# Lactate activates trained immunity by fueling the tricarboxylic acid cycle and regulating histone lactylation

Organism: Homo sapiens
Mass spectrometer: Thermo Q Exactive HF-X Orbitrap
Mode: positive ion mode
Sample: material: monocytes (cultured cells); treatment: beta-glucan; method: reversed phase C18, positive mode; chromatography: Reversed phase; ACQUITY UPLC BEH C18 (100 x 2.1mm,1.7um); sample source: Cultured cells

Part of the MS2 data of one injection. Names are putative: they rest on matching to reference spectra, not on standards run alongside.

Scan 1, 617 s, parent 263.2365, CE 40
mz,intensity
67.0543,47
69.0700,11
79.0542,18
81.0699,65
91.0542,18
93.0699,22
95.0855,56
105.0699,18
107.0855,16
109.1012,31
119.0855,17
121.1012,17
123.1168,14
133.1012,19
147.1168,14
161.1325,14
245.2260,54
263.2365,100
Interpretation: The ion is C18H31O+. Likely class: Fatty Acyls. Estimated probability 1.00.
Annotated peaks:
- 67.0543 = C5H7+ loss of C13H24O
- 69.0700 = C5H9+ loss of C13H22O
- 79.0542 = C6H7+ loss of C12H24O
- 81.0699 = C6H9+ loss of C12H22O
- 91.0542 = C7H7+ loss of C11H24O
- 93.0699 = C7H9+ loss of C11H22O
- 95.0855 = C7H11+ loss of C11H20O
- 105.0699 = C8H9+ loss of C10H22O
- 107.0855 = C8H11+ loss of C10H20O
- 109.1012 = C8H13+ loss of C10H18O
- 119.0855 = C9H11+ loss of C9H20O
- 121.1012 = C9H13+ loss of C9H18O
- 123.1168 = C9H15+ loss of C9H16O
- 133.1012 = C10H13+ loss of C8H18O
- 147.1168 = C11H15+ loss of C7H16O
- 161.1325 = C12H17+ loss of C6H14O
- 245.2260 = C18H29+ loss of H2O
- 263.2365 = C18H31O+ (precursor)

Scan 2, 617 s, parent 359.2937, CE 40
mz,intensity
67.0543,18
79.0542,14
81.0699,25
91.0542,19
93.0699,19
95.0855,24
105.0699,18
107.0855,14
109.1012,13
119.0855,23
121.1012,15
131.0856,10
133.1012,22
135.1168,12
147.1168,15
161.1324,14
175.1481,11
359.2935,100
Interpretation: The ion is C24H39O2+. Likely class: Fatty Acyls. Estimated probability 1.00.
Annotated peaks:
- 67.0543 = C5H7+
- 79.0542 = C6H7+
- 81.0699 = C6H9+
- 91.0542 = C7H7+
- 93.0699 = C7H9+
- 95.0855 = C7H11+
- 105.0699 = C8H9+
- 107.0855 = C8H11+
- 109.1012 = C8H13+
- 119.0855 = C9H11+
- 121.1012 = C9H13+
- 131.0856 = C10H11+
- 133.1012 = C10H13+
- 135.1168 = C10H15+
- 147.1168 = C11H15+
- 161.1324 = C12H17+ loss of C12H22O2
- 175.1481 = C13H19+ loss of C11H20O2
- 359.2935 = C24H39O2+ (precursor)

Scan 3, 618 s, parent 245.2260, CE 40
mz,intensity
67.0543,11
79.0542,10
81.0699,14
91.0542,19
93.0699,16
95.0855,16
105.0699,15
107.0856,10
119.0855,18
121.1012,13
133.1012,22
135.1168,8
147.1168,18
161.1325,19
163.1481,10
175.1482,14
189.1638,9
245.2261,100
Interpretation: The ion is C18H29+. Estimated probability 1.00. Co-elutes with 1, which gives this ion as a fragment: possibly formed in the source.
Annotated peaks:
- 67.0543 = C5H7+ loss of C13H22
- 79.0542 = C6H7+ loss of C12H22
- 81.0699 = C6H9+ loss of C12H20
- 91.0542 = C7H7+ loss of C11H22
- 93.0699 = C7H9+ loss of C11H20
- 95.0855 = C7H11+ loss of C11H18
- 105.0699 = C8H9+ loss of C10H20
- 107.0856 = C8H11+ loss of C10H18
- 119.0855 = C9H11+ loss of C9H18
- 121.1012 = C9H13+ loss of C9H16
- 133.1012 = C10H13+ loss of C8H16
- 135.1168 = C10H15+ loss of C8H14
- 147.1168 = C11H15+ loss of C7H14
- 161.1325 = C12H17+ loss of C6H12
- 163.1481 = C12H19+ loss of C6H10
- 175.1482 = C13H19+ loss of C5H10
- 189.1638 = C14H21+ loss of C4H8
- 245.2261 = C18H29+ (precursor)

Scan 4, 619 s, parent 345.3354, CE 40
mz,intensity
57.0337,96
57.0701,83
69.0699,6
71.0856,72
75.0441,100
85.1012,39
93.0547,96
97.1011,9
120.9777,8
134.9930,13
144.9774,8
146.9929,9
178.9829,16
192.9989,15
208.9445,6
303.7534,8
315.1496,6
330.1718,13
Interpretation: MG O-18:0, C21H44O3, [M+H]+ (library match).
Annotated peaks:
- 57.0337 = C3H5O+
- 57.0701 = C4H9+
- 71.0856 = C5H11+
- 75.0441 = C3H7O2+
- 85.1012 = C6H13+
- 93.0547 = C3H9O3+
- 97.1011 = C7H13+

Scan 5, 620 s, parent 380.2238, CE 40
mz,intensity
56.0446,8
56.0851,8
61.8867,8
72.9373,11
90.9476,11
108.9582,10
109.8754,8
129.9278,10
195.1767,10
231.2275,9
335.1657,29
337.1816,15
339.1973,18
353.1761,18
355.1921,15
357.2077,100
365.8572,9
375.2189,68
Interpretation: Unknown.
